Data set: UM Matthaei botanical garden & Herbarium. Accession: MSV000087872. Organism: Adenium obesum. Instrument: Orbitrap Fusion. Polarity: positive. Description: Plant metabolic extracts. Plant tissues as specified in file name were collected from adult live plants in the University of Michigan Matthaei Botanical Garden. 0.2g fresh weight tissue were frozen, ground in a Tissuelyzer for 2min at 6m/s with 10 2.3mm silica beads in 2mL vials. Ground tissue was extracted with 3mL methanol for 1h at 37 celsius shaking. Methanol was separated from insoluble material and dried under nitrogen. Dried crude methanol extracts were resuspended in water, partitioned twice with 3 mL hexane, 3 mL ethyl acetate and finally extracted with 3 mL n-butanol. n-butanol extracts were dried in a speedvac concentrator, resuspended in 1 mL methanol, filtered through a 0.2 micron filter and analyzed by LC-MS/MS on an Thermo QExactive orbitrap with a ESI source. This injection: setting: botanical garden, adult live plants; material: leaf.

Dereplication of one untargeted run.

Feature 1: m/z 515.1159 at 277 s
peaks = [(109.0285, 2, "C6H5O2+"), (185.0415, 11, "C6H10NaO5+"), (241.9757, 2), (353.0626, 39, "C17H14NaO7+"), (515.1154, 100, "C23H24NaO12+ precursor")]
ID: Likely formula C23H24O12 ([M+Na]+, ion C23H24NaO12+). Confidence 0.92.

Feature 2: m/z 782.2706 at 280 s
peaks = [(99.0443, 7, "C5H7O2+"), (109.0287, 16, "C6H5O2+"), (127.0389, 38, "C6H7O3+"), (177.0544, 100, "C10H9O3+"), (187.0595, 6, "C8H11O5+"), (195.0650, 4, "C10H11O4+"), (321.0950, 12), (339.1070, 71, "C16H19O8+")]
ID: Likely formula C32H44O21 ([M+NH4]+, ion C32H48NO21+). Class: Cinnamic acids and derivatives. Confidence 0.99.

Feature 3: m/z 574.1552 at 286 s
peaks = [(175.0390, 10, "C10H7O3+"), (206.0445, 77, "C10H8NO4+"), (207.0649, 100, "C11H11O4+"), (351.1062, 7, "C17H19O8+"), (369.1164, 4, "C17H21O9+")]
ID: Likely formula C27H27NO13 ([M+H]+, ion C27H28NO13+). Class: Organooxygen compounds. Confidence 0.98.

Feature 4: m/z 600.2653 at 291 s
peaks = [(161.0595, 12, "C10H9O2+"), (167.0701, 100, "C9H11O3+"), (193.0858, 33, "C11H13O3+"), (211.0961, 15, "C11H15O4+")]
ID: Likely formula C28H38O13 ([M+NH4]+, ion C28H42NO13+). Confidence 0.99.
Ranked candidates for C28H38O13 [M+NH4]+: 0.07 COc1cc(C=CCO)cc(OC)c1OC(CO)Cc1cc(OC)c(OC2OC(CO)C(O)C(O)C2O)c(OC)c1 (in silico); 0.04 COc1cc(CC(COC2OC(CO)C(O)C(O)C2O)Oc2c(OC)cc(C=CCO)cc2OC)cc(OC)c1O (in silico); 0.89 none of these

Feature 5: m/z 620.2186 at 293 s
peaks = [(99.0443, 7, "C5H7O2+"), (109.0286, 17, "C6H5O2+"), (127.0390, 35, "C6H7O3+"), (145.0285, 4, "C9H5O2+"), (177.0544, 100, "C10H9O3+"), (187.0600, 4, "C8H11O5+"), (321.0959, 7, "C16H17O7+"), (339.1070, 36, "C16H19O8+")]
ID: Likely formula C26H34O16 ([M+NH4]+, ion C26H38NO16+). Class: Cinnamic acids and derivatives. Confidence 1.00.

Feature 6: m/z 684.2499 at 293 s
peaks = [(85.0290, 14, "C4H5O2+"), (97.0287, 6, "C5H5O2+"), (105.0187, 8, "C3H5O4+"), (127.0394, 23, "C6H7O3+"), (145.0501, 7, "C6H9O4+"), (167.0705, 21, "C9H11O3+"), (173.0598, 20, "C11H9O2+"), (205.0856, 100, "C12H13O3+"), (207.0661, 8, "C11H11O4+"), (217.0864, 23, "C13H13O3+"), (235.0972, 11, "C13H15O4+"), (265.1074, 34, "C14H17O5+"), (330.1103, 14, "C18H18O6+•"), (338.1296, 10, "C24H18O2+•"), (338.1679, 9), (351.1227, 12, "C21H19O5+"), (369.6743, 6), (383.1483, 11, "C22H23O6+"), (386.3368, 6), (401.1612, 8, "C22H25O7+")]
ID: Likely formula C31H38O16 ([M+NH4]+, ion C31H42NO16+). Class: Lignan glycosides. Confidence 0.97.
Ranked candidates for C31H38O16 [M+NH4]+: 0.22 COc1cc(C2OCC3C(c4cc(OC)c(OC5OC(COC(=O)CC(=O)O)C(O)C(O)C5O)c(OC)c4)OCC23)cc(OC)c1O (in silico); 0.78 none of these

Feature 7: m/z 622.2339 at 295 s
peaks = [(69.0341, 9, "C4H5O+"), (81.0340, 12, "C5H5O+"), (85.0288, 19, "C4H5O2+"), (97.0288, 16, "C5H5O2+"), (99.0443, 7, "C5H7O2+"), (105.0188, 12, "C3H5O4+"), (109.0285, 60, "C6H5O2+"), (127.0390, 100, "C6H7O3+"), (129.0185, 5, "C5H5O4+"), (141.0184, 8, "C6H5O4+"), (145.0489, 30, "C6H9O4+"), (147.0285, 9, "C5H7O5+"), (151.0391, 4, "C8H7O3+"), (159.0287, 8, "C6H7O5+"), (163.0756, 7, "C10H11O2+"), (195.1015, 53, "C11H15O3+"), (213.0394, 15, "C9H9O6+"), (231.0496, 19, "C9H11O7+"), (273.0601, 8, "C11H13O8+"), (285.0590, 6), (291.0699, 5, "C11H15O9+"), (303.0710, 6, "C12H15O9+"), (339.0704, 9, "C15H15O9+"), (357.0828, 24, "C15H17O10+"), (375.0915, 24, "C15H19O11+")]
ID: Likely formula C26H36O16 ([M+NH4]+, ion C26H40NO16+). Confidence 0.99.

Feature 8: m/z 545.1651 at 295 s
peaks = [(85.0287, 6, "C4H5O2+"), (127.0393, 4, "C6H7O3+"), (191.1428, 5, "C13H19O+"), (265.0857, 5, "C17H13O3+"), (277.0852, 6, "C18H13O3+"), (279.1006, 8, "C18H15O3+"), (293.0803, 29, "C18H13O4+"), (295.0956, 5, "C18H15O4+"), (305.0798, 9, "C19H13O4+"), (307.0956, 9, "C19H15O4+"), (321.1112, 4, "C20H17O4+"), (323.0922, 8, "C19H15O5+"), (324.0982, 8), (325.1057, 22, "C19H17O5+"), (333.0762, 7, "C20H13O5+"), (337.1066, 32, "C20H17O5+"), (339.1217, 14, "C20H19O5+"), (351.0855, 14, "C20H15O6+"), (353.1016, 13, "C20H17O6+"), (355.1175, 9, "C20H19O6+"), (365.1012, 26, "C21H17O6+"), (383.0716, 14), (383.1129, 100, "C21H19O7+"), (515.1564, 6, "C26H27O11+ loss of CH2O"), (527.1509, 6), (545.1620, 44, "C27H29O12+ precursor")]
ID: Best ion formula, uncertain: C27H29O12+. Confidence 0.88.

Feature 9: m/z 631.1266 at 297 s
peaks = [(187.0040, 5), (207.0644, 4, "C11H11O4+"), (261.0870, 13), (338.1636, 5), (382.0654, 17, "C18H15NaO8+•"), (383.0732, 100, "C18H16NaO8+"), (535.3241, 5), (545.1259, 29, "C24H26NaO13+ loss of C3H2O3"), (587.1367, 56, "C26H28NaO14+ loss of CO2"), (631.1263, 95, "C27H28NaO16+ precursor")]
ID: Likely formula C27H28O16 ([M+Na]+, ion C27H28NaO16+). Confidence 0.94.
Ranked candidates for C27H28O16 [M+Na]+: 0.07 COc1cc(-c2oc3cc(OC)c(OC)c(O)c3c(=O)c2OC2OC(COC(=O)CC(=O)O)C(O)C(O)C2O)ccc1O (in silico); 0.03 COc1cc(-c2oc3cc(O)cc(O)c3c(=O)c2OC2OC(COC(=O)CC(=O)O)C(O)C(O)C2O)cc(OC)c1OC (in silico); 0.90 none of these

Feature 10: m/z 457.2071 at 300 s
peaks = [(107.0857, 7, "C8H11+"), (121.1013, 5, "C9H13+"), (133.1011, 100, "C10H13+"), (137.0960, 45, "C9H13O+"), (149.1324, 9, "C11H17+"), (173.1322, 7, "C13H17+"), (191.1428, 74, "C13H19O+"), (209.1528, 7, "C13H21O2+")]
ID: Composition C22H33O10+; not identified further. Confidence 1.00.

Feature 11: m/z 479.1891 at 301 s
peaks = [(231.1353, 5, "C13H20NaO2+"), (245.0621, 2), (271.0421, 3, "C9H12NaO8+"), (289.0537, 6, "C9H14NaO9+"), (317.0646, 4, "C14H14NaO7+"), (393.1881, 13, "C19H30NaO7+ loss of C3H2O3"), (417.1891, 3, "C21H30NaO7+ loss of CH2O3"), (435.1985, 45, "C21H32NaO8+ loss of CO2"), (479.1882, 100, "C22H32NaO10+ precursor")]
ID: Likely formula C22H32O10 ([M+Na]+, ion C22H32NaO10+). Confidence 0.97.
Ranked candidates for C22H32O10 [M+Na]+: 0.16 CC1=CC(=O)CC(C)(C)C1C=CC(C)OC1OC(COC(=O)CC(=O)O)C(O)C(O)C1O (in silico); 0.84 none of these

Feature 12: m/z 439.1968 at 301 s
peaks = [(107.0856, 9, "C8H11+"), (133.1011, 100, "C10H13+"), (135.0805, 5, "C9H11O+"), (137.0960, 51, "C9H13O+"), (149.0958, 6, "C10H13O+"), (149.1322, 10, "C11H17+"), (173.1322, 8, "C13H17+"), (191.1428, 65, "C13H19O+")]
ID: Composition C22H31O9+; not identified further. Confidence 0.94.

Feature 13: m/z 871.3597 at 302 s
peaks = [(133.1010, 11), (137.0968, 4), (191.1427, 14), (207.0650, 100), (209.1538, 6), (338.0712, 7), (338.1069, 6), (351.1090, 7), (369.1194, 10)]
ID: Unknown.

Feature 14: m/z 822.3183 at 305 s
peaks = [(167.0701, 16, "C9H11O3+"), (175.0380, 7), (207.0651, 100, "C11H11O4+"), (221.0811, 5, "C12H13O4+"), (351.1083, 6, "C17H19O8+"), (383.1482, 35, "C22H23O6+"), (385.1631, 8, "C22H25O6+"), (401.1593, 8, "C22H25O7+"), (443.8098, 6), (533.0684, 6), (583.3479, 6)]
ID: Likely formula C39H48O18 ([M+NH4]+, ion C39H52NO18+). Class: Lignan glycosides. Confidence 0.94.

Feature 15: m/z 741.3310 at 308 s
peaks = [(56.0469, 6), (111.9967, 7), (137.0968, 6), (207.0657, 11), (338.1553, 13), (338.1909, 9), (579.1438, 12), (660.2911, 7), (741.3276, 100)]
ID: Unknown.

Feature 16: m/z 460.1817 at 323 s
peaks = [(69.0341, 7, "C4H5O+"), (81.0339, 5, "C5H5O+"), (85.0288, 43, "C4H5O2+"), (87.0082, 5, "C3H3O3+"), (97.0288, 16, "C5H5O2+"), (99.0444, 8, "C5H7O2+"), (105.0184, 26, "C3H5O4+"), (108.0446, 7), (109.0286, 19, "C6H5O2+"), (126.0548, 4), (127.0390, 50, "C6H7O3+"), (145.0494, 28, "C6H9O4+"), (154.0622, 4), (159.0287, 15, "C6H7O5+"), (163.0751, 17, "C10H11O2+"), (195.1013, 100, "C11H15O3+"), (230.0660, 4, "C9H12NO6+"), (231.0496, 13, "C9H11O7+"), (248.0764, 6, "C9H14NO7+")]
ID: Likely formula C20H26O11 ([M+NH4]+, ion C20H30NO11+). Confidence 0.99.
Ranked candidates for C20H26O11 [M+NH4]+: 0.11 C=CCc1cc(OC)c(OC2OC(COC(=O)CC(=O)O)C(O)C(O)C2O)c(OC)c1 (in silico); 0.89 none of these

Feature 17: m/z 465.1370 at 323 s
peaks = [(216.0755, 5), (217.0833, 17, "C11H14NaO3+"), (227.0517, 4, "C8H12NaO6+"), (271.0418, 4, "C9H12NaO8+"), (303.0479, 4, "C13H12NaO7+"), (338.1819, 5), (338.2179, 2), (379.1335, 9), (421.1462, 57, "C19H26NaO9+ loss of CO2"), (421.2032, 3), (465.1361, 100, "C20H26NaO11+ precursor")]
ID: Likely formula C20H26O11 ([M+Na]+, ion C20H26NaO11+). Confidence 0.96.
Ranked candidates for C20H26O11 [M+Na]+: 0.18 CC=Cc1cc(OC)c(OC2OC(COC(=O)CC(=O)O)C(O)C(O)C2O)c(OC)c1 (in silico); 0.82 none of these

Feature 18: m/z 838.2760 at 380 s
peaks = [(109.0286, 5, "C6H5O2+"), (169.0493, 10, "C8H9O4+"), (177.0544, 100, "C10H9O3+"), (285.0751, 6, "C16H13O5+"), (303.0868, 6, "C16H15O6+"), (345.0978, 12, "C18H17O7+")]
ID: [M+NH4]+ of C38H44O20: Smiglaside C (Not validated), COc1cc(C=CC(=O)OCC2OC(CO)(OC3OC(COC(C)=O)C(OC(C)=O)C(O)C3OC(C)=O)C(OC(=O)C=Cc3ccc(O)c(OC)c3)C2O)ccc1O, or an isomer much like it. Confidence 0.93.
Ranked candidates for C38H44O20 [M+NH4]+: 0.34 Smiglaside C (Not validated), COc1cc(C=CC(=O)OCC2OC(CO)(OC3OC(COC(C)=O)C(OC(C)=O)C(O)C3OC(C)=O)C(OC(=O)C=Cc3ccc(O)c(OC)c3)C2O)ccc1O; 0.03 COc1cc(C=CC(=O)OCC2OC(COC(C)=O)(OC3OC(COC(C)=O)C(O)C(O)C3O)C(OC(=O)C=Cc3ccc(O)c(OC)c3)C2OC(C)=O)ccc1O; 0.63 none of these

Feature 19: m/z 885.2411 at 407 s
peaks = [(149.0207, 3, "C6H6NaO3+"), (177.0545, 15, "C10H9O3+"), (199.0367, 8, "C10H8NaO3+"), (213.0751, 3, "C10H13O5+"), (259.0573, 5, "C12H12NaO5+"), (329.0846, 5, "C12H18NaO9+"), (343.0782, 63, "C16H16NaO7+"), (362.0992, 3), (385.0892, 9, "C18H18NaO8+"), (579.1459, 14, "C28H28NaO12+"), (597.1563, 12, "C28H30NaO13+"), (657.3697, 3), (807.5648, 3), (885.2402, 100, "C40H46NaO21+ precursor")]
ID: [M+Na]+ of C40H46O21: COc1cc(C=CC(=O)OCC2OC(COC(C)=O)(OC3OC(COC(C)=O)C(OC(C)=O)C(O)C3OC(C)=O)C(OC(=O)C=Cc3ccc(O)c(OC)c3)C2O)ccc1O, or an isomer much like it. Confidence 0.95.
Ranked candidates for C40H46O21 [M+Na]+: 0.17 COc1cc(C=CC(=O)OCC2OC(COC(C)=O)(OC3OC(COC(C)=O)C(OC(C)=O)C(O)C3OC(C)=O)C(OC(=O)C=Cc3ccc(O)c(OC)c3)C2O)ccc1O; 0.10 COc1cc(C=CC(=O)OCC2OC(COC(C)=O)(OC3OC(COC(C)=O)C(O)C(OC(C)=O)C3OC(C)=O)C(OC(=O)C=Cc3ccc(O)c(OC)c3)C2O)ccc1O; 0.06 COc1cc(C=CC(=O)OCC2OC(COC(C)=O)(OC3OC(COC(C)=O)C(OC(C)=O)C(OC(C)=O)C3O)C(OC(=O)C=Cc3ccc(O)c(OC)c3)C2O)ccc1O; 0.04 COc1cc(C=CC(=O)OCC2OC(CO)(OC3OC(COC(C)=O)C(OC(C)=O)C(O)C3OC(C)=O)C(OC(=O)C=Cc3ccc(OC(C)=O)c(OC)c3)C2O)ccc1O (in silico); 0.63 none of these

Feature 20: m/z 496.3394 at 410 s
peaks = [(86.0968, 6, "C5H12N+"), (104.1072, 89, "C5H14NO+"), (184.0731, 100, "C5H15NO4P+"), (338.3347, 4), (478.3308, 11, "C24H49NO6P+ loss of H2O"), (496.3383, 33, "C24H51NO7P+ precursor")]
ID: Lipid: LPC 16:0 (C24H50NO7P, [M+H]+).

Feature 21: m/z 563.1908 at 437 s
peaks = [(50.0229, 4), (60.9525, 4), (75.9320, 5), (78.9195, 5), (147.0438, 95, "C9H7O2+"), (167.0708, 13, "C9H11O3+"), (181.0497, 7, "C9H9O4+"), (237.0408, 5, "C11H9O6+"), (245.0804, 100, "C14H13O4+"), (272.8918, 5), (283.9808, 6), (338.2983, 8), (338.3334, 9), (339.1217, 17, "C20H19O5+"), (367.1165, 16, "C21H19O6+"), (399.1451, 25, "C22H23O7+"), (417.1556, 9, "C22H25O8+")]
ID: Composition C31H31O10+; not identified further. Confidence 0.95.
Ranked candidates for C31H30O10 [M+H]+: 0.08 COC(=O)C=Cc1cc(OC)c2c(c1)C(COC(=O)C=Cc1ccc(O)cc1)C(c1cc(OC)c(O)c(OC)c1)O2 (in silico); 0.06 COc1cc(C=C(C=O)C(=Cc2cc(OC)c(O)c(OC)c2)COC(=O)C=Cc2ccc(O)cc2)cc(OC)c1O (in silico); 0.86 none of these

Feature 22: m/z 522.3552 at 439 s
peaks = [(86.0970, 5, "C5H12N+"), (104.1072, 76, "C5H14NO+"), (184.0731, 100, "C5H15NO4P+"), (504.3418, 10), (522.3552, 27, "C26H53NO7P+ precursor")]
ID: Level 3: LPC 18:1 | C26H52NO7P | [M+H]+.
